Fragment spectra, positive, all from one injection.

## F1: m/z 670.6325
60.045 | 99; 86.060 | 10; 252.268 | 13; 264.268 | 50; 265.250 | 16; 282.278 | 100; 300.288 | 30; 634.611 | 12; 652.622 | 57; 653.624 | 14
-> Likely formula C41H83NO5 ([M+H]+, ion C41H84NO5+). (p = 0.99). Retention 11.2 min.
Fragment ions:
- 60.045 C2H6NO+
- 86.060 C4H8NO+
- 252.268 C17H34N+
- 264.268 C18H34N+
- 282.278 C18H36NO+
- 300.288 C18H38NO2+
- 634.611 C41H80NO3+ loss of 2 H2O
- 652.622 C41H82NO4+ loss of H2O

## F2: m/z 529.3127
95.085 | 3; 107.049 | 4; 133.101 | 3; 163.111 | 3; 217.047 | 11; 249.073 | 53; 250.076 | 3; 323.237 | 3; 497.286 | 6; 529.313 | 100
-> Likely formula C29H46O7 ([M+Na]+, ion C29H46NaO7+). (p = 0.91). Retention 8.2 min.
Fragment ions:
- 95.085 C7H11+
- 107.049 C7H7O+
- 133.101 C10H13+
- 163.111 C11H15O+
- 217.047 C10H10NaO4+
- 249.073 C11H14NaO5+
- 323.237 C23H31O+
- 497.286 C28H42NaO6+ loss of CH4O
- 529.313 precursor

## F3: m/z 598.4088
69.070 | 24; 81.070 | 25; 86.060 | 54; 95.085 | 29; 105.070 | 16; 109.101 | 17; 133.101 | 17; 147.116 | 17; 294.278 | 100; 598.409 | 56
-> Ion formula C36H56NO6+; adduct and structure open. (p = 0.94). Retention 7.6 min.
Fragment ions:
- 69.070 C5H9+
- 81.070 C6H9+
- 86.060 C4H8NO+
- 95.085 C7H11+
- 105.070 C8H9+
- 109.101 C8H13+
- 133.101 C10H13+
- 147.116 C11H15+
- 294.278 C19H36NO+
- 598.409 precursor

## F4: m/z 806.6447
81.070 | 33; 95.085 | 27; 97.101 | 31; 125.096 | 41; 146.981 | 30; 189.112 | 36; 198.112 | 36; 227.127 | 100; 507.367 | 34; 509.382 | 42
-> Ion formula C48H88NO8+; adduct and structure open. Likely class: Glycerolipids. (p = 0.98). Retention 9.6 min.
Fragment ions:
- 81.070 C6H9+
- 95.085 C7H11+
- 97.101 C7H13+
- 125.096 C8H13O+
- 189.112 C9H17O4+
- 198.112 C10H16NO3+
- 227.127 C12H19O4+
- 507.367 C30H51O6+
- 509.382 C30H53O6+

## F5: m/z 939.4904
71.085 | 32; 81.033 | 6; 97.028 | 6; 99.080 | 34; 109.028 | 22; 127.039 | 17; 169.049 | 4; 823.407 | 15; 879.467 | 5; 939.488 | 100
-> Likely formula C46H76O18 ([M+Na]+, ion C46H76NaO18+). (p = 0.94). Retention 9.4 min.
Fragment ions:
- 71.085 C5H11+
- 81.033 C5H5O+
- 97.028 C5H5O2+
- 99.080 C6H11O+
- 109.028 C6H5O2+
- 127.039 C6H7O3+
- 169.049 C8H9O4+
- 823.407 C40H64NaO16+
- 879.467 C44H72NaO16+ loss of C2H4O2
- 939.488 precursor

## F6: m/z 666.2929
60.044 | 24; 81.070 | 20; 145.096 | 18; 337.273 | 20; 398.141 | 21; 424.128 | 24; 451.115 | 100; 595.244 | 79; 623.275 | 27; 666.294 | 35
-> Ion C35H37FN9O4+; neutral C35H36FN9O4, RDBE 22; structure open. Retention 9.7 min.
Fragment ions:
- 60.044 C2H6NO+
- 81.070 C6H9+
- 145.096 C6H13N2O2+
- 451.115 C24H15N6O4+
- 595.244 C33H32FN6O4+ loss of C2H5N3
- 666.294 precursor

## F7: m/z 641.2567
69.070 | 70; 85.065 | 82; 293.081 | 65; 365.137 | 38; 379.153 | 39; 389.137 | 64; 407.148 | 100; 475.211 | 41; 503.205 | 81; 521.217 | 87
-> Likely formula C34H40O12 ([M+H]+, ion C34H41O12+). (p = 0.93). Retention 7.7 min.
Fragment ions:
- 69.070 C5H9+
- 85.065 C5H9O+
- 293.081 C18H13O4+
- 365.137 C22H21O5+
- 379.153 C23H23O5+
- 389.137 C24H21O5+
- 407.148 C24H23O6+
- 475.211 C29H31O6+
- 503.205 C30H31O7+
- 521.217 C30H33O8+
Possible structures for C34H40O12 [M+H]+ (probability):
- Cochliodone J, CC(=O)OC1(C)C(=O)C2=C(CC3(CCCC(C)O3)OC2)C(=C2C(=O)C(C)(OC(C)=O)C(=O)C3=C2CC2(CCCC(C)O2)OC3)C1=O: 35%
- CC(=O)OC1(C)C(=O)C2=COC(CCCC(C)O)=CC2=C(C2=C3CC4(CCCC(C)O4)OC=C3C(O)C(C)(OC(C)=O)C2=O)C1=O (in silico): 3%
- something else: 62%

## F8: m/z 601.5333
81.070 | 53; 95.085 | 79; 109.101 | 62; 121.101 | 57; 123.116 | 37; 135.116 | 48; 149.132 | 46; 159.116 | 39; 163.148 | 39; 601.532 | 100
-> Precursor ion composition C43H69O+; no structure assigned. Retention 8.0 min.
Fragment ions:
- 81.070 C6H9+
- 95.085 C7H11+
- 109.101 C8H13+
- 121.101 C9H13+
- 123.116 C9H15+
- 135.116 C10H15+
- 149.132 C11H17+
- 159.116 C12H15+
- 163.148 C12H19+
- 601.532 precursor

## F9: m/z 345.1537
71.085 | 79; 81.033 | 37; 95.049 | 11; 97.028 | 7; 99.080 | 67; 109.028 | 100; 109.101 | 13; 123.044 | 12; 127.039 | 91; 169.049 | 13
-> Ion formula probably C16H25O8+. (p = 0.88). Retention 8.9 min.
Fragment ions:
- 71.085 C5H11+
- 81.033 C5H5O+
- 95.049 C6H7O+
- 97.028 C5H5O2+
- 99.080 C6H11O+
- 109.028 C6H5O2+
- 109.101 C8H13+
- 123.044 C7H7O2+
- 127.039 C6H7O3+
- 169.049 C8H9O4+

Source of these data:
Mass spectrometer: Q Exactive
Preparation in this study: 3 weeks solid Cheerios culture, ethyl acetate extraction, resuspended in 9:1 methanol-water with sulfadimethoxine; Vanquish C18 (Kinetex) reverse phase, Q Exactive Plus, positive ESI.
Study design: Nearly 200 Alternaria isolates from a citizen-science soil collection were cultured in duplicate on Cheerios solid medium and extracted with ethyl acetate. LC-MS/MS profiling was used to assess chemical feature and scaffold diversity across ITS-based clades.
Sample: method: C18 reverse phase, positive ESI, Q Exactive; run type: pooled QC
Title: Chemical and Genetic Fungal Diversity
